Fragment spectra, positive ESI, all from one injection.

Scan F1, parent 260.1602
69.0702|5 = C5H9+ loss of C6H13N3O4,83.0605|24 = C4H7N2+ loss of C7H15NO4,84.0445|33 = C4H6NO+ loss of C7H16N2O3,84.0809|17 = C5H10N+ loss of C6H12N2O4,86.0965|100 = C5H12N+ loss of C6H10N2O4,88.0394|5 = C3H6NO2+ loss of C8H16N2O2,100.0757|8 = C5H10NO+ loss of C6H12N2O3,101.0710|5 = C4H9N2O+ loss of C7H13NO3,102.0550|3,129.0658|20 = C5H9N2O2+ loss of C6H13NO2,129.1022|15 = C6H13N2O+ loss of C5H9NO3,130.0862|15 = C6H12NO2+ loss of C5H10N2O2,132.1019|27 = C6H14NO2+ loss of C5H8N2O2,140.1070|4,143.1179|14 = C7H15N2O+ loss of C4H7NO3,145.0735|7,147.0764|3,147.1128|20 = C6H15N2O2+ loss of C5H7NO2,148.0605|3,157.1337|6 = C8H17N2O+ loss of C3H5NO3,171.1125|4,196.1458|12,197.1284|63 = C10H17N2O2+ loss of CH5NO2,214.1437|19,225.1235|3,232.1549|3,242.1514|53,243.1334|25 = C11H19N2O4+ loss of NH3
Annotation: Likely formula C11H21N3O4 ([M+H]+, ion C11H22N3O4+). Likely class: Carboxylic acids and derivatives. Estimated probability 0.96. Eluted at 0.5 min.
Candidates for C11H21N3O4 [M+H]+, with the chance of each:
- Gln-Ile, CCC(C)C(NC(=O)C(N)CCC(N)=O)C(=O)O 0.10
- Gln-Leu, CC(C)CC(NC(=O)C(N)CCC(N)=O)C(=O)O 0.06
- other 0.84

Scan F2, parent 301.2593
62.0604|10 = C2H8NO+,70.0654|7 = C4H8N+,72.0810|14 = C4H10N+,81.0699|9 = C6H9+,84.0808|12 = C5H10N+,86.0965|30 = C5H12N+,87.0443|7 = C4H7O2+,89.0597|48,90.0629|6,100.0757|87 = C5H10NO+,101.0709|9 = C4H9N2O+,102.0913|95 = C5H12NO+ loss of C10H21N3O,114.0914|100 = C6H12NO+ loss of C9H21N3O,116.0705|15 = C5H10NO2+ loss of C10H23N3,123.1167|26 = C9H15+ loss of C6H18N4O2,128.1071|7 = C7H14NO+ loss of C8H19N3O,133.0859|28,159.1123|7 = C7H15N2O2+ loss of C8H18N2,171.1492|80 = C9H19N2O+ loss of C6H14N2O,177.1119|6,185.1648|90 = C10H21N2O+ loss of C5H12N2O,206.0489|11,224.0599|13,235.0751|8,239.1489|12,283.1742|8,283.2489|5 = C15H31N4O+ loss of H2O,301.2594|40 = precursor
Annotation: Likely formula C15H32N4O2 ([M+H]+, ion C15H33N4O2+). Estimated probability 0.92. Eluted at 0.8 min.

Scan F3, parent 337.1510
70.0654|3,72.0810|3,84.0808|3,86.0964|3,87.0554|17 = C3H7N2O+,99.0550|5 = C4H7N2O+,115.0502|32 = C4H7N2O2+,116.0702|4 = C5H10NO2+,120.0807|99 = C8H10N+,121.0840|4,127.0502|19 = C5H7N2O2+,129.1020|6 = C6H13N2O+,143.0702|2,166.0862|100 = C9H12NO2+ loss of C6H9N3O3,167.0899|5,172.0717|15 = C6H10N3O3+ loss of C9H11NO2,177.1022|35 = C10H13N2O+ loss of C5H8N2O4,205.0972|4 = C11H13N2O2+ loss of C4H8N2O3,223.1077|51 = C11H15N2O3+ loss of C4H6N2O2,224.1112|3,261.0558|5,274.1180|2,290.1125|6 = C14H16N3O4+ loss of CH5NO,290.8963|8,291.1443|3,308.9078|7,314.9245|2,319.1389|6 = C15H19N4O4+ loss of H2O
Annotation: Likely formula C15H20N4O5 ([M+H]+, ion C15H21N4O5+). Likely class: Polypeptides. Estimated probability 0.95. Eluted at 0.9 min.
Candidates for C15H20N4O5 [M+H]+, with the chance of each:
- NCC(=O)NCC(=O)NCC(=O)NC(Cc1ccccc1)C(=O)O (in silico) 0.22
- other 0.78

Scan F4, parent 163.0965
56.9653|22,59.0496|38 = C3H7O+ loss of C4H8O3,69.0338|7 = C4H5O+ loss of C3H10O3,72.0447|9,84.0808|8,84.9598|44,85.0285|7 = C4H5O2+ loss of C3H10O2,86.0966|7,87.0441|100 = C4H7O2+ loss of C3H8O2,89.0597|19 = C4H9O2+ loss of C3H6O2,96.0206|8,98.0600|18,99.0443|6 = C5H7O2+ loss of C2H8O2,100.0757|18,102.9702|9,103.0754|10 = C5H11O2+ loss of C2H4O2,110.0714|7,116.0706|8,116.9661|7,122.0576|19,123.0441|12,128.0364|6,130.0650|8,132.0496|15,132.0809|15,139.9821|11,146.0469|8,146.0811|7
Annotation: Likely formula C7H14O4 ([M+H]+, ion C7H15O4+). Estimated probability 0.90. Eluted at 0.5 min.

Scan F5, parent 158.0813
67.0546|2,70.0654|16 = C4H8N+ loss of C3H4O3,71.0494|67 = C4H7O+ loss of C3H5NO2,72.0527|2,72.0810|2,84.0809|2,86.0965|8 = C5H12N+ loss of C2O3,88.0393|7 = C3H6NO2+ loss of C4H6O,88.0757|5 = C4H10NO+ loss of C3H2O2,89.0597|3,94.0651|4,96.0807|3,98.0601|2,100.0393|2,112.0757|100 = C6H10NO+ loss of CH2O2,112.1117|2,113.0789|3,113.1073|2,114.0550|4,115.0541|2,116.0705|2,125.0026|3,128.9507|2,130.0863|2,140.0706|10 = C7H10NO2+ loss of H2O,142.0652|9,142.1227|4,158.0813|36 = precursor
Annotation: Likely formula C7H11NO3 ([M+H]+, ion C7H12NO3+). Estimated probability 0.81. Eluted at 0.5 min.

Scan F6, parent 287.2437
70.0653|22 = C4H8N+,72.0810|38 = C4H10N+,84.0444|9 = C4H6NO+,84.0809|31 = C5H10N+,84.9598|10,86.0965|91 = C5H12N+,87.0442|16 = C4H7O2+,89.0596|10,100.0756|90 = C5H10NO+ loss of C9H21N3O,114.0914|17 = C6H12NO+ loss of C8H19N3O,116.0706|31 = C5H10NO2+ loss of C9H21N3,129.1022|28 = C6H13N2O+ loss of C8H18N2O,130.0860|8 = C6H12NO2+ loss of C8H19N3,131.1178|8 = C6H15N2O+ loss of C8H16N2O,144.1022|8 = C7H14NO2+ loss of C7H17N3,171.1490|100 = C9H19N2O+ loss of C5H12N2O,173.0921|18,175.1068|9,199.1441|11 = C10H19N2O2+ loss of C4H12N2,208.8826|10,226.8943|8,245.9360|12,258.9369|10,263.9046|41,264.8720|13,268.9211|13,270.2176|12 = C14H28N3O2+ loss of NH3,287.2430|37 = precursor
Annotation: Likely formula C14H30N4O2 ([M+H]+, ion C14H31N4O2+). Estimated probability 0.95. Eluted at 1.1 min.
Candidates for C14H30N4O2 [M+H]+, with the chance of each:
- N1,N12-Diacetylspermine, CC(=O)NCCCNCCCCNCCCNC(C)=O 0.30
- CC(=O)N(CCCN)CCCCN(CCCN)C(C)=O 0.27
- other 0.43

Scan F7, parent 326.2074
70.0654|100 = C4H8N+,71.0858|6 = C5H11+,72.0810|4,74.0966|3,84.0810|4,86.0965|27 = C5H12N+,87.0440|3,88.0758|21 = C4H10NO+,88.1121|65 = C5H14N+,89.0597|57,89.1074|3,98.0599|6 = C5H8NO+,110.0713|8 = C5H8N3+,116.0706|24 = C5H10NO2+,126.0549|5 = C6H8NO2+,133.0859|30,156.0768|4,177.1128|5,183.1492|34 = C10H19N2O+ loss of C6H9NO3,211.0472|3,211.1441|33 = C11H19N2O2+ loss of C5H9NO2,213.1234|96 = C10H17N2O3+ loss of C6H11NO,214.1268|6,237.0617|4,239.1488|18,273.0749|7,281.0880|14,326.2088|10 = precursor
Annotation: Likely formula C16H27N3O4 ([M+H]+, ion C16H28N3O4+). Likely class: Polypeptides. Estimated probability 1.00. Eluted at 0.7 min.
Candidates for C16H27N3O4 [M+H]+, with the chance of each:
- Ile-Pro-Pro, CCC(C)C(N)C(=O)N1CCCC1C(=O)N1CCCC1C(=O)O 0.22
- Leu-Pro-Pro, CC(C)CC(N)C(=O)N1CCCC1C(=O)N1CCCC1C(=O)O 0.14
- other 0.64

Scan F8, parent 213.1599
55.9349|3,56.9653|9,69.0705|2,70.0655|6 = C4H8N+ loss of C7H13NO2,72.0811|6 = C4H10N+ loss of C7H11NO2,84.0810|8 = C5H10N+ loss of C6H11NO2,84.9599|9,86.0966|12 = C5H12N+ loss of C6H9NO2,89.0598|5,113.9638|2,126.0552|4 = C6H8NO2+ loss of C5H13N,137.1076|7 = C8H13N2+ loss of C3H8O2,139.0517|9,149.0123|2,151.1232|8 = C9H15N2+ loss of C2H6O2,152.1312|8,154.0863|2,157.0174|5,165.1388|3,175.0281|9,177.1387|2,185.0124|6,190.0335|3,195.1493|100 = C11H19N2O+ loss of H2O,196.1333|5 = C11H18NO2+ loss of NH3,196.1526|6,203.0227|20,213.1599|62 = precursor
Annotation: Composition C11H21N2O2+; not identified further. Estimated probability 1.00. Eluted at 0.7 min.

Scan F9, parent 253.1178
60.0448|64 = C2H6NO+ loss of C10H11NO3,73.0287|3,84.0808|5 = C5H10N+ loss of C7H7NO4,84.9598|3,87.0441|9,87.0554|3 = C3H7N2O+ loss of C9H10O3,89.0597|16,103.0390|19,105.0698|4 = C8H9+ loss of C4H8N2O4,120.0808|85 = C8H10N+ loss of C4H7NO4,121.0851|7,131.0703|5,133.0859|8,144.0808|3 = C10H10N+ loss of C2H7NO4,146.0965|3,162.0913|6 = C10H12NO+ loss of C2H5NO3,166.0863|100 = C9H12NO2+ loss of C3H5NO2,167.0900|6,185.0123|3,190.0862|4,203.0225|9,207.1124|22 = C11H15N2O2+ loss of CH2O2,234.9517|24,235.1086|5 = C12H15N2O3+ loss of H2O,235.9512|3,236.1286|6,248.9397|3,253.1181|15 = precursor
Annotation: C12H16N2O4, [M+H]+: Ser-phe or an isomer (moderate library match). NC(CO)C(=O)NC(Cc1ccccc1)C(=O)O. Compound class: Carboxylic acids and derivatives. Eluted at 0.9 min.

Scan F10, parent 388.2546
70.0655|5,72.0810|14,84.0445|11,84.0809|22,86.0965|33,87.0442|5 = C4H7O2+,89.0598|100 = C4H9O2+,120.0807|4,122.0273|8,126.0550|8,129.0659|6,129.1023|25,130.0863|16,132.1020|6,133.0859|54,141.0664|2,147.1131|12,174.0917|5 = C11H12NO+,175.0343|3,177.1124|13 = C8H17O4+,197.1288|8,215.1395|5,240.0993|3,245.0814|3,260.1966|3,267.0786|9,307.0018|3,371.2290|20 = C16H35O9+ loss of NH3
Annotation: Composition C16H38NO9+; not identified further. Likely class: Organooxygen compounds. Estimated probability 0.99. Eluted at 0.7 min.

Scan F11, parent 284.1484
57.0703|1,59.0496|2,69.0703|1,84.9598|3,87.0441|3,89.0597|21,103.0389|13,103.0753|4,105.0699|43 = C8H9+ loss of C6H13NO5,106.0732|2,119.0702|2,122.0964|3 = C8H12N+ loss of C6H10O5,133.0859|12,134.0964|24 = C9H12N+ loss of C5H10O5,146.0964|1 = C10H12N+ loss of C4H10O5,147.0652|2,164.1069|2 = C10H14NO+ loss of C4H8O4,177.1121|2,191.0913|1,200.1069|7,221.1021|5,239.0261|3,239.1489|12,248.1280|19 = C14H18NO3+ loss of 2 H2O,249.1309|1,266.1384|100 = C14H20NO4+ loss of H2O,267.1418|7,284.1483|9 = precursor
Annotation: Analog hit: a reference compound | OCC(O)C(O)C(O)C(CO)NCCc1ccccc1 | [M+H]+ | delta -2.0157 | -H2. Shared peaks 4, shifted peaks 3. Ion C14H22NO5+, neutral C14H21NO5. Treat the relationship as a lead only. Eluted at 0.9 min.

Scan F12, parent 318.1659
72.0811|12 = C4H10N+,75.0556|3,84.0445|9 = C4H6NO+,84.0809|5 = C5H10N+,86.0966|100 = C5H12N+,87.0999|3,102.0550|12 = C4H8NO2+,110.0714|7 = C5H8N3+,120.0810|3,129.1022|3,130.0500|15 = C5H8NO3+ loss of C8H16N2O3,130.0864|2,143.1180|83 = C7H15N2O+ loss of C6H9NO5,144.1215|3,148.0605|45 = C5H10NO4+ loss of C8H14N2O2,155.0428|2,155.0814|2,157.1337|27 = C8H17N2O+ loss of C5H7NO5,171.1129|14 = C8H15N2O2+ loss of C5H9NO4,171.1491|2,173.0921|7 = C7H13N2O3+ loss of C6H11NO3,185.1288|7 = C9H17N2O2+ loss of C4H7NO4,185.1648|5 = C10H21N2O+ loss of C3H3NO5,191.0591|3,197.1290|2,201.0872|5 = C8H13N2O4+ loss of C5H11NO2,205.0819|3,219.0540|7
Annotation: Likely formula C13H23N3O6 ([M+H]+, ion C13H24N3O6+). Likely class: Polypeptides. Estimated probability 0.98. Eluted at 0.5 min.

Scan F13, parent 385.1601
70.0655|13 = C4H8N+,84.0444|4 = C4H6NO+,84.0809|8 = C5H10N+,85.0397|11 = C3H5N2O+,87.0441|10 = C4H7O2+,89.0596|9 = C4H9O2+,97.0647|7 = C6H9O+,108.0447|13 = C6H6NO+,109.0648|4 = C7H9O+,110.0712|39,116.0708|5 = C5H10NO2+,120.0808|20 = C8H10N+,133.0859|4,138.0549|5 = C7H8NO2+,140.0697|8 = C7H10NO2+,166.0860|25 = C9H12NO2+,177.1022|11 = C10H13N2O+,206.1175|14 = C12H16NO2+ loss of C5H9NO6,216.1234|12 = C10H18NO4+ loss of C7H7NO4,223.1090|14,232.9281|23,244.0961|5 = C14H14NO3+ loss of C3H11NO5,250.9390|9,255.1130|22 = C15H15N2O2+ loss of C2H10O6,281.1952|4,301.1178|100 = C16H17N2O4+ loss of CH8O4,302.1212|11,349.1389|21 = C17H21N2O6+ loss of 2 H2O
Annotation: Likely formula C17H24N2O8 ([M+H]+, ion C17H25N2O8+). Likely class: Carboxylic acids and derivatives. Estimated probability 0.91. Eluted at 1.0 min.

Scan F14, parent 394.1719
75.0555|9 = C2H7N2O+,86.0965|12 = C5H12N+,87.0554|19 = C3H7N2O+,99.0554|6 = C4H7N2O+,115.0502|32 = C4H7N2O2+,116.0705|9 = C5H10NO2+,118.0862|29 = C5H12NO2+,120.0808|98 = C8H10N+,126.0549|6 = C6H8NO2+,127.0501|22 = C5H7N2O2+,128.1066|9 = C7H14NO+,166.0863|100 = C9H12NO2+,172.0717|23 = C6H10N3O3+,177.1022|26 = C10H13N2O+,184.0719|18 = C7H10N3O3+,201.0981|22 = C7H13N4O3+ loss of C10H11NO3,223.1078|40 = C11H15N2O3+ loss of C6H9N3O3,227.2005|12,229.0931|25 = C8H13N4O4+ loss of C9H11NO2,233.1491|6,257.1486|6,275.1598|7,280.1279|9,305.1568|22,309.1800|19 = C14H23N5O3+•,357.2040|7,366.8631|8,376.1613|6 = C17H22N5O5+ loss of H2O
Annotation: Likely formula C17H23N5O6 ([M+H]+, ion C17H24N5O6+). Likely class: Polypeptides. Estimated probability 0.96. Eluted at 1.0 min.
Candidates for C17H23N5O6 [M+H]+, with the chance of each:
- NCC(=O)NCC(=O)NCC(=O)NCC(=O)NC(Cc1ccccc1)C(=O)O (in silico) 0.22
- other 0.78

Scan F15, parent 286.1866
59.0495|8 = C3H7O+,70.0654|17,72.0810|9,84.0445|5,84.0809|6,84.9599|5,86.0965|58,87.0441|100 = C4H7O2+ loss of C7H21NO5,89.0597|25 = C4H9O2+ loss of C7H19NO5,100.0756|21,106.0733|5,116.0705|37,131.0704|14 = C6H11O3+ loss of C5H17NO4,133.0855|7,151.0965|18 = C6H15O4+ loss of C5H13NO3,163.0966|14,171.1491|18,173.0920|27,219.1231|14 = C10H19O5+ loss of CH9NO2,234.9520|7,244.9357|40,245.9365|4,258.9370|6,262.9469|12,263.9043|20,267.1414|14,268.1448|5,268.9209|6
Annotation: Composition C11H28NO7+; not identified further. Estimated probability 0.93. Eluted at 1.1 min.

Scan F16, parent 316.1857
70.0655|23 = C4H8N+,72.0811|26 = C4H10N+,74.0603|8 = C3H8NO+,75.0555|16 = C2H7N2O+,84.0446|10 = C4H6NO+,84.0809|18 = C5H10N+,84.9597|7,86.0965|32 = C5H12N+,87.0442|34 = C4H7O2+,101.0710|13 = C4H9N2O+,102.0913|6 = C5H12NO+,116.0706|100 = C5H10NO2+,128.1070|7 = C7H14NO+ loss of C7H12N2O4,129.1022|16 = C6H13N2O+ loss of C8H13NO4,130.0861|8 = C6H12NO2+ loss of C8H14N2O3,143.1177|7 = C7H15N2O+ loss of C7H11NO4,147.1128|5 = C6H15N2O2+ loss of C8H11NO3,152.0341|6 = C7H6NO3+ loss of C7H20N2O2,169.0608|16 = C7H9N2O3+ loss of C7H17NO2,173.1286|80 = C8H17N2O2+ loss of C6H9NO3,175.0960|6 = C8H15O4+ loss of C6H11N3O,186.0878|16 = C7H12N3O3+ loss of C7H14O2,201.1232|21 = C9H17N2O3+ loss of C5H9NO2,203.0228|11,217.1298|11,227.0715|8,245.0806|16,272.9948|8
Annotation: Likely formula C14H25N3O5 ([M+H]+, ion C14H26N3O5+). Estimated probability 0.99. Eluted at 0.7 min.
Candidates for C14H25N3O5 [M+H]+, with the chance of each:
- Ser-Leu-Pro, CC(C)CC(NC(=O)C(N)CO)C(=O)N1CCCC1C(=O)O 0.07
- Ser-Ile-Pro, CCC(C)C(NC(=O)C(N)CO)C(=O)N1CCCC1C(=O)O 0.06
- Thr-Val-Pro, CC(C)C(NC(=O)C(N)C(C)O)C(=O)N1CCCC1C(=O)O 0.06
- other 0.81

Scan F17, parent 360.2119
70.0654|2,72.0811|50 = C4H10N+,84.0446|3,84.0809|4,86.0965|100 = C5H12N+,87.0554|3,87.1001|3,102.0549|2,105.0700|6 = C8H9+,115.0500|3,122.0964|9 = C8H12N+,127.0501|2,129.1020|4,130.0499|4,132.1020|9 = C6H14NO2+,143.1181|5 = C7H15N2O+,147.1126|2,148.0604|16 = C5H10NO4+,163.0344|4,173.0555|2,185.1649|74 = C10H21N2O+ loss of C6H9NO5,186.1683|3,189.1232|5 = C8H17N2O3+ loss of C8H13NO3,213.1597|26 = C11H21N2O2+ loss of C5H9NO4,229.0932|3,230.0764|3,247.1290|3,261.1442|9 = C11H21N2O5+ loss of C5H9NO
Annotation: Likely formula C16H29N3O6 ([M+H]+, ion C16H30N3O6+). Likely class: Polypeptides. Estimated probability 0.95. Eluted at 0.7 min.
Candidates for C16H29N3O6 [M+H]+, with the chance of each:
- Ile-Val-Glu, CCC(C)C(N)C(=O)NC(C(=O)NC(CCC(=O)O)C(=O)O)C(C)C 0.48
- Leu-Val-Glu, CC(C)CC(N)C(=O)NC(C(=O)NC(CCC(=O)O)C(=O)O)C(C)C 0.06
- Val-Ile-Glu, CCC(C)C(NC(=O)C(N)C(C)C)C(=O)NC(CCC(=O)O)C(=O)O 0.04
- other 0.42

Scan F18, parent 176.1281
56.0500|6 = C3H6N+ loss of C5H12O3,56.9653|13,60.0561|5,69.0702|8 = C5H9+ loss of C3H9NO3,70.0654|11 = C4H8N+ loss of C4H10O3,72.0811|8 = C4H10N+ loss of C4H8O3,74.0239|29 = C2H4NO2+ loss of C6H14O,84.0809|6 = C5H10N+ loss of C3H8O3,84.9598|10,86.0965|6 = C5H12N+ loss of C3H6O3,87.0442|11 = C4H7O2+ loss of C4H11NO,89.0598|6 = C4H9O2+ loss of C4H9NO,94.0652|18 = C6H8N+ loss of C2H10O3,95.0856|48 = C7H11+ loss of CH7NO3,112.1121|100 = C7H14N+ loss of CH2O2 + H2O,116.0705|6 = C5H10NO2+ loss of C3H8O,120.0808|8,123.0805|5 = C8H11O+ loss of 2 H2O + NH3,128.9508|9,130.0653|9,130.1226|6 = C7H16NO+ loss of CH2O2,131.0017|9,146.9613|6,149.0123|29,158.1177|29 = C8H16NO2+ loss of H2O,160.0760|12,167.0228|7,176.1295|11 = precursor
Annotation: Likely formula C8H17NO3 ([M+H]+, ion C8H18NO3+). Likely class: Carboxylic acids and derivatives. Estimated probability 0.83. Eluted at 0.6 min.
Candidates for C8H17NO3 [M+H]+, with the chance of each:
- 2-amino-3-hydroxyoctanoic acid, CCCCCC(O)C(N)C(=O)O 0.21
- 2-amino-7-hydroxyoctanoic acid, CC(O)CCCCC(N)C(=O)O 0.05
- other 0.74

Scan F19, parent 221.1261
60.0449|4 = C2H6NO+ loss of C8H12NNaO,72.0447|4,72.0811|6 = C4H10N+ loss of C6H8NNaO2,85.0649|3,86.0965|5 = C5H12N+ loss of C5H6NNaO2,87.0997|2,90.0550|38 = C3H8NO2+ loss of C7H10NNa,91.0583|2,98.0237|3,103.0754|3,116.0342|6,116.0706|5 = C5H10NO2+ loss of C5H8NNa,122.0577|100 = C5H9NNaO+ loss of C5H9NO,123.0612|2,124.0757|5 = C7H10NO+ loss of C3H8NNaO,126.0551|2,133.1055|2,138.0551|3,142.0863|3,156.1020|3,159.0918|2,174.1133|3,174.1324|3,175.0867|4,184.0969|8,185.1004|2,202.1074|10,221.1293|7
Annotation: Composition C10H18N2NaO2+; not identified further. This ion alone may not settle the call. Estimated probability 0.95. Eluted at 0.5 min.

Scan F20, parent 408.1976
84.0810|43 = C5H10N+,85.0286|18 = C4H5O2+,86.0965|86 = C5H12N+,87.0556|18 = C3H7N2O+,96.0443|40 = C5H6NO+,120.0809|34 = C8H10N+,126.0552|29 = C6H8NO2+,129.0661|17 = C5H9N2O2+,132.1019|39 = C6H14NO2+,141.1025|21 = C7H13N2O+,144.0657|14 = C6H10NO3+,165.0664|14 = C8H9N2O2+,166.0862|74 = C9H12NO2+,183.1127|33 = C9H15N2O2+,187.1077|38 = C8H15N2O3+,200.1395|17 = C9H18N3O2+,207.0547|15 = C13H7N2O+,212.0920|81 = C10H14NO4+ loss of C6H16N2O5,227.1398|17 = C11H19N2O3+ loss of C5H11NO6,229.1183|100 = C10H17N2O4+ loss of C6H13NO5,233.0699|19,246.1447|31 = C10H20N3O4+ loss of C6H10O5,271.1277|33,277.0950|54 = C14H15NO5+•,288.1545|48 = C12H22N3O5+ loss of C4H8O4,324.1552|34 = C15H22N3O5+ loss of CH8O4,324.1925|19,354.1665|16 = C16H24N3O6+ loss of 3 H2O
Annotation: Likely formula C16H29N3O9 ([M+H]+, ion C16H30N3O9+). Estimated probability 0.95. Eluted at 0.7 min.
Candidates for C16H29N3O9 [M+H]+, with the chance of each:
- CC(C)CC(NC(=O)C(N)CC(=O)NC1OC(CO)C(O)C(O)C1O)C(=O)O (in silico) 0.11
- CCC(C)C(NC(=O)C(N)CC(=O)NC1OC(CO)C(O)C(O)C1O)C(=O)O (in silico) 0.04
- other 0.85

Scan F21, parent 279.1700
59.0496|4 = C3H7O+,72.0446|7 = C3H6NO+,84.0809|64 = C5H10N+ loss of C10H13NO3,84.9597|5,86.0965|39 = C5H12N+ loss of C10H11NO3,87.0442|13 = C4H7O2+ loss of C11H16N2O,87.0554|15 = C3H7N2O+ loss of C12H16O2,89.0598|10,98.0963|5 = C6H12N+ loss of C9H11NO3,103.0390|46 = C4H7O3+ loss of C11H16N2,115.0503|11 = C4H7N2O2+ loss of C11H16O,120.0808|91 = C8H10N+ loss of C7H13NO3,126.0912|7 = C7H12NO+ loss of C8H11NO2,128.1070|23 = C7H14NO+ loss of C8H9NO2,134.0601|6 = C8H8NO+ loss of C7H15NO2,136.0757|12 = C8H10NO+ loss of C7H13NO2,145.1335|8 = C7H17N2O+ loss of C8H6O2,148.0761|5 = C9H10NO+ loss of C6H13NO2,166.0863|60 = C9H12NO2+ loss of C6H11NO,177.1020|7 = C10H13N2O+ loss of C5H10O2,202.1227|26 = C13H16NO+ loss of C2H7NO2,219.1493|29 = C13H19N2O+ loss of C2H4O2,220.1332|7 = C13H18NO2+ loss of C2H5NO,223.1079|8 = C11H15N2O3+ loss of C4H8,237.0088|8,256.0561|4,261.1595|37 = C15H21N2O2+ loss of H2O,279.1700|100 = precursor
Annotation: Likely formula C15H22N2O3 ([M+H]+, ion C15H23N2O3+). Likely class: Carboxylic acids and derivatives. Estimated probability 0.83. Eluted at 1.2 min.
Candidates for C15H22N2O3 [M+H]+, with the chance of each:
- H-Leu-Phe-OH, CC(C)CC(N)C(=O)NC(Cc1ccccc1)C(=O)O 0.12
- H-Ile-Phe, CCC(C)C(N)C(=O)NC(Cc1ccccc1)C(=O)O 0.08
- other 0.80

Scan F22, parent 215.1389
55.0548|4,56.9653|2,70.0654|15 = C4H8N+ loss of C6H11NO3,71.0494|3,72.0811|54 = C4H10N+ loss of C6H9NO3,84.0445|4 = C4H6NO+ loss of C6H13NO2,84.0809|2,84.9598|11,86.0965|8 = C5H12N+ loss of C5H7NO3,88.0758|2,100.0393|2,102.0550|3,109.0761|6 = C6H9N2+ loss of C4H10O3,110.0600|6 = C6H8NO+ loss of C4H11NO2,116.0706|100 = C5H10NO2+ loss of C5H9NO,117.0740|3,124.0757|10 = C7H10NO+ loss of C3H9NO2,126.0913|8 = C7H12NO+ loss of C3H7NO2,128.0343|3,152.0707|34 = C8H10NO2+ loss of C2H9NO,156.0656|2,158.9278|3,170.0812|22 = C8H12NO3+ loss of C2H7N,176.9384|6,180.0653|3,196.1510|2,198.0760|22,204.9333|3
Annotation: Composition C10H19N2O3+; not identified further. Likely class: Carboxylic acids and derivatives. Estimated probability 1.00. Eluted at 0.6 min.

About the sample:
Organism or sample type: Homo sapiens
MS platform: Q Exactive
Study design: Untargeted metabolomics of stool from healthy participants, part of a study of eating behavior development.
Material: stool
Clinical group: healthy
Extract: ethanol-water (9:1)
Method: C18 RP-UHPLC, Q Exactive, positive mode
Dataset: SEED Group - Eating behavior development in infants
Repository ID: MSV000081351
